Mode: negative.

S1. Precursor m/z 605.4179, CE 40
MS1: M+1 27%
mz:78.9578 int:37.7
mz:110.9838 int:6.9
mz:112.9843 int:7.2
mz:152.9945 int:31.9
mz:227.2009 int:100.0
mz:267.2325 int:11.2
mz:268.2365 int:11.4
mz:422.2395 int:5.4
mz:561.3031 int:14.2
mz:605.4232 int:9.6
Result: Ion C32H62O8P-, likely [M-H]- of C32H63O8P; structure open. Likely class: Glycerophospholipids. Retention 608 s.
Annotated peaks: 78.9578 O3P- | 110.9838 CH4O4P- | 152.9945 C3H6O5P- | 227.2009 C14H27O2- | 267.2325 C17H31O2-

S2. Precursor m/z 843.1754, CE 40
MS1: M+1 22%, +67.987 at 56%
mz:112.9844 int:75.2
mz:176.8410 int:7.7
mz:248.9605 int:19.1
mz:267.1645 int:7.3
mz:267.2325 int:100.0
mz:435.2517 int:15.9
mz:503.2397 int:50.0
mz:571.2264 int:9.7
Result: No annotation. Retention 610 s.

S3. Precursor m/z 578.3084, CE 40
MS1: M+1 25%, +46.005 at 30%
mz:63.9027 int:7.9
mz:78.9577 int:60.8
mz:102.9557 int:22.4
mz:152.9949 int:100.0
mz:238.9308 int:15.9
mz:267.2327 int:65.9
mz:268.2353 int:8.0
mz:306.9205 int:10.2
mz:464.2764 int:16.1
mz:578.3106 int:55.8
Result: [M-H]- of PS 21:1, C27H50NO10P. Retention 607 s.
Annotated peaks: 78.9577 O3P- | 152.9949 C3H6O5P- | 267.2327 C17H31O2- | 464.2764 C22H43NO7P- (loss of C5H6O3) | 578.3106 precursor

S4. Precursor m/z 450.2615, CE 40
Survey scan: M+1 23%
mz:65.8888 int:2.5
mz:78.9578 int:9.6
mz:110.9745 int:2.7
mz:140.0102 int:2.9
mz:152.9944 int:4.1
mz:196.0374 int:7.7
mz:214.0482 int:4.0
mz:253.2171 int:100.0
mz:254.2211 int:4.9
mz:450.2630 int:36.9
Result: [M-H]- of LPE 16:1, C21H42NO7P (rule-based lipid annotation). Retention 608 s.
Annotated peaks: 78.9578 O3P- | 152.9944 C3H6O5P- | 253.2171 C16H29O2- (loss of C5H12NO5P) | 450.2630 precursor

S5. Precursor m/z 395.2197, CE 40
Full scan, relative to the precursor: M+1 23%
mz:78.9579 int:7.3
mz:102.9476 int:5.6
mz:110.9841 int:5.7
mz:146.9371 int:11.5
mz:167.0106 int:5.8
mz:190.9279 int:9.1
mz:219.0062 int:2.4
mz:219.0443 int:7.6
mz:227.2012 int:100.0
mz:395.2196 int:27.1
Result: Ion C18H36O7P-, likely [M-H]- of C18H37O7P; structure open. Likely class: Glycerophospholipids. Retention 610 s.
Chance of each structure for C18H37O7P [M-H]-: CCCCCCCCCCCCCC(=O)OCC(O)COP(=O)(O)OC (in silico), p=14% | (2-methoxy-3-phosphonooxypropyl) tetradecanoate, CCCCCCCCCCCCCC(=O)OCC(COP(=O)(O)O)OC, p=5% | CCCCCCCCCCCCCC(=O)OC(CO)COP(=O)(O)OC (in silico), p=4% | none of these, p=77%
Annotated peaks: 78.9579 O3P- | 110.9841 CH4O4P- | 167.0106 C4H8O5P- | 227.2012 C14H27O2- (loss of C4H9O5P) | 395.2196 precursor

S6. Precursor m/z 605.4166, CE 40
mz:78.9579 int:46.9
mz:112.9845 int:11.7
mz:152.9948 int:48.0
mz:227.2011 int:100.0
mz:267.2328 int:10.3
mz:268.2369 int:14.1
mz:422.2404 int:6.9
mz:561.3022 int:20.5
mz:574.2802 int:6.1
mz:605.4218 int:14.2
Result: Ion C32H62O8P-, likely [M-H]- of C32H63O8P; structure open. Likely class: Glycerophospholipids. Retention 605 s.
Annotated peaks: 78.9579 O3P- | 152.9948 C3H6O5P- | 227.2011 C14H27O2- | 267.2328 C17H31O2- | 605.4218 precursor

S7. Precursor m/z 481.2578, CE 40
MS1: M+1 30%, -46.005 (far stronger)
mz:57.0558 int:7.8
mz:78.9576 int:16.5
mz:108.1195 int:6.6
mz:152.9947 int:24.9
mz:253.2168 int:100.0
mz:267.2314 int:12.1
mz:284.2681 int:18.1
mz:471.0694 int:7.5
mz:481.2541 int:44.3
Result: Ion formula C22H42O9P-; adduct and structure open. Likely class: Glycerophospholipids. Retention 610 s.
Annotated peaks: 78.9576 O3P- | 152.9947 C3H6O5P- | 253.2168 C16H29O2- | 267.2314 C17H31O2- | 481.2541 precursor

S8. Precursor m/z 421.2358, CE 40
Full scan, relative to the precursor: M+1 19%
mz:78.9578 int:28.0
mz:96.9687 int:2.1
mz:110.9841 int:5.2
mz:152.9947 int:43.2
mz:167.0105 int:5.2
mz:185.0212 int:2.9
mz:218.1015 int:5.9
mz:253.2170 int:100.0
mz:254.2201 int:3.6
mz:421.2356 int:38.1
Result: Ion C20H38O7P-, likely [M-H]- of C20H39O7P; structure open. Likely class: Glycerophospholipids. Retention 612 s.
Chance of each structure for C20H39O7P [M-H]-: CCCCCCC=CCCCCCCCC(=O)OCC(O)COP(=O)(O)OC (in silico), p=17% | CCCCCCC=CCCCCCCCC(=O)OC(CO)COP(=O)(O)OC (in silico), p=4% | none of these, p=79%
Annotated peaks: 78.9578 O3P- | 110.9841 CH4O4P- | 152.9947 C3H6O5P- | 167.0105 C4H8O5P- | 253.2170 C16H29O2- (loss of C4H9O5P) | 421.2356 precursor

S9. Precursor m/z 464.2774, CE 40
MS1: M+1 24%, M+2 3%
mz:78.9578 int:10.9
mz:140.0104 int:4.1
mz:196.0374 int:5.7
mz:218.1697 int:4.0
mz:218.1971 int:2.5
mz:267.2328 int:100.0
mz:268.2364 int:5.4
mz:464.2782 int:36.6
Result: [M-H]- of LPE 17:1, C22H44NO7P (rule-based lipid annotation). Double-bond position and branching are not determined. Retention 615 s.
Annotated peaks: 78.9578 O3P- | 140.0104 C2H7NO4P- | 267.2328 C17H31O2- (loss of C5H12NO5P) | 464.2782 precursor

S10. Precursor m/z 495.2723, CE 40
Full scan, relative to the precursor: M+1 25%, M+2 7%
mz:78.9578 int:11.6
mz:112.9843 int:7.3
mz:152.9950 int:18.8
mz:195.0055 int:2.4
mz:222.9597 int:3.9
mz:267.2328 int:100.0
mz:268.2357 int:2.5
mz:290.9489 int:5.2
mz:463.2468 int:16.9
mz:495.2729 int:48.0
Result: lysophosphatidylglycerol; LPG 17:1; C23H45O9P; [M-H]-. Retention 614 s.
Annotated peaks: 78.9578 O3P- | 152.9950 C3H6O5P- | 267.2328 C17H31O2- | 463.2468 C22H40O8P- (loss of CH4O) | 495.2729 precursor

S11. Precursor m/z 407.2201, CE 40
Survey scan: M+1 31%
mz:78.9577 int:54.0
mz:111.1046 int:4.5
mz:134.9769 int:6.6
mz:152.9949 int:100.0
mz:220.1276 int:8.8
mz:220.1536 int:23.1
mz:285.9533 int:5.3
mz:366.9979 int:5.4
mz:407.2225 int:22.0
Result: [M-H]- of LPA 16:1, C19H37O7P. Retention 612 s.
Annotated peaks: 78.9577 O3P- | 152.9949 C3H6O5P- | 407.2225 precursor

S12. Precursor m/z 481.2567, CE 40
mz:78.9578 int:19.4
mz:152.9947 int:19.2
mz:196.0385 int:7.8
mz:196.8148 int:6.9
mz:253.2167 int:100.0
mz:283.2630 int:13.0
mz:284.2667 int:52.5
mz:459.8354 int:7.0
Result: Ion formula C22H42O9P-; adduct and structure open. Likely class: Glycerophospholipids. Retention 613 s.
Annotated peaks: 78.9578 O3P- | 152.9947 C3H6O5P- | 253.2167 C16H29O2- | 283.2630 C18H35O2- (loss of C4H7O7P)

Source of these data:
Organism: Edwardsiella tarda
MS platform: Agilent 6470A
Treatment: exogenous L-arginine
Material: Bacterial cells
Time: 5 h
Strain: ATCC 15947
Medium: M9 minimal medium
Run details: sample source: Wild-type
Study: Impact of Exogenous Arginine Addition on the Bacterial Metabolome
